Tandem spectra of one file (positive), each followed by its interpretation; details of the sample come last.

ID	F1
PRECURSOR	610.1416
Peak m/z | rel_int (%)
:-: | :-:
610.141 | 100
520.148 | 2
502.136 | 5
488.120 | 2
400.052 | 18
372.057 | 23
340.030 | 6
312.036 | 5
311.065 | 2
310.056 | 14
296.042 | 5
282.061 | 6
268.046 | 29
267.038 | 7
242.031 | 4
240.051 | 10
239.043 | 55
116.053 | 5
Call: Unknown. Energy setting: 27.5.

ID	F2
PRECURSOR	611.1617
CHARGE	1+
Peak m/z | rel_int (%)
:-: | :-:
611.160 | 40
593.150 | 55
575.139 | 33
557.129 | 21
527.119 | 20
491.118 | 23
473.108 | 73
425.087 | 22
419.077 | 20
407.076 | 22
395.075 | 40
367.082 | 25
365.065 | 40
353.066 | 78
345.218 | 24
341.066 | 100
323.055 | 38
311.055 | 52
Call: The ion is C27H31O16+. Estimated probability 1.00. Energy setting: 27.5.
Annotated peaks: 611.160: C27H31O16+ (precursor) | 593.150: C27H29O15+ | 575.139: C27H27O14+ | 557.129: C27H25O13+ | 527.119: C26H23O12+ | 491.118: C23H23O12+ | 473.108: C23H21O11+ | 367.082: C20H15O7+ | 353.066: C19H13O7+ | 341.066: C18H13O7+ | 323.055: C18H11O6+ | 311.055: C17H11O6+

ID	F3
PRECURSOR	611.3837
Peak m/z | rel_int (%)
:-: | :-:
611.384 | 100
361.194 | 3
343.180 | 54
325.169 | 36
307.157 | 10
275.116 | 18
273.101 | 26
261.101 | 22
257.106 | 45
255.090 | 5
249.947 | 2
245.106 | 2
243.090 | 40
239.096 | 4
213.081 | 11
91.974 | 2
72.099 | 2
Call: Unassigned. Energy setting: 27.5.

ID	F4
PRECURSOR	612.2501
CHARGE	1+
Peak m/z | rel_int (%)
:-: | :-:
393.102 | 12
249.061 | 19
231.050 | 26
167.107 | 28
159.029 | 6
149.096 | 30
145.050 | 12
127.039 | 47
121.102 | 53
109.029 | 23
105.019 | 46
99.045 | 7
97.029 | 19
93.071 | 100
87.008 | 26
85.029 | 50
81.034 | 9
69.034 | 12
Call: Likely formula C25H38O16 ([M+NH4]+, ion C25H42NO16+). Estimated probability 0.99. Energy setting: 27.5.
Annotated peaks: 249.061: C9H13O8+ | 231.050: C9H11O7+ | 167.107: C10H15O2+ | 159.029: C6H7O5+ | 149.096: C10H13O+ | 145.050: C6H9O4+ | 127.039: C6H7O3+ | 121.102: C9H13+ | 109.029: C6H5O2+ | 105.019: C3H5O4+ | 99.045: C5H7O2+ | 97.029: C5H5O2+ | 93.071: C7H9+ | 87.008: C3H3O3+ | 85.029: C4H5O2+ | 81.034: C5H5O+ | 69.034: C4H5O+

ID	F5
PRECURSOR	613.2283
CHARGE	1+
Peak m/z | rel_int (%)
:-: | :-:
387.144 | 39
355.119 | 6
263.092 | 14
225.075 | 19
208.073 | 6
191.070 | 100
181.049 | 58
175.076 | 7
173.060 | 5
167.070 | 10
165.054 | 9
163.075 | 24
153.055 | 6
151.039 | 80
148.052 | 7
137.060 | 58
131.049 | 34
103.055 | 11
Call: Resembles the [M+H]+ spectrum of HDPP-syringaresinol (COc1cc(C(=O)C(CO)Oc2c(OC)cc(C3OCC4C(c5cc(OC)c(O)c(OC)c5)OCC34)cc2OC)cc(OC)c1O, m/z 643.2385); the precursor differs by -CH2O. Formula C32H36O12, [M+H]+. Treat the relationship as a lead only. Energy setting: 27.5.
Annotated peaks: 387.144: C21H23O7+ | 355.119: C20H19O6+ | 263.092: C14H15O5+ | 225.075: C11H13O5+ | 191.070: C11H11O3+ | 181.049: C9H9O4+ | 175.076: C11H11O2+ | 173.060: C11H9O2+ | 167.070: C9H11O3+ | 165.054: C9H9O3+ | 163.075: C10H11O2+ | 153.055: C8H9O3+ | 151.039: C8H7O3+ | 137.060: C8H9O2+ | 131.049: C9H7O+ | 103.055: C8H7+

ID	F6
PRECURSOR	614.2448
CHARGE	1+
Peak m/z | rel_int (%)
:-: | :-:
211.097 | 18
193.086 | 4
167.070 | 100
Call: The ion is C28H40NO14+. Estimated probability 0.98. Energy setting: 27.5.
Annotated peaks: 211.097: C11H15O4+ | 167.070: C9H11O3+

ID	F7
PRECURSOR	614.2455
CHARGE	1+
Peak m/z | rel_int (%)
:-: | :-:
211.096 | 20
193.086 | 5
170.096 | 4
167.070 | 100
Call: The ion is C28H40NO14+. Estimated probability 0.98. Energy setting: 27.5.
Annotated peaks: 211.096: C11H15O4+ | 193.086: C11H13O3+ | 167.070: C9H11O3+

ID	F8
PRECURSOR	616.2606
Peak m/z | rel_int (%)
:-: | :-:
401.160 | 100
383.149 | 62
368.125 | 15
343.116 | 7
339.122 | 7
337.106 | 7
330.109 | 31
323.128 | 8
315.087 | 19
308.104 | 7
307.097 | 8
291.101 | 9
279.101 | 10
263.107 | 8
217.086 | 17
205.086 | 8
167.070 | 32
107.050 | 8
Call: Not annotated. Energy setting: 27.5.

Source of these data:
Study organism: Selaginella moellendorffii
Instrument: Q Exactive
Data set: Reference metabolome of Selaginella moellendorffii, several tissues, redundant spectra removed
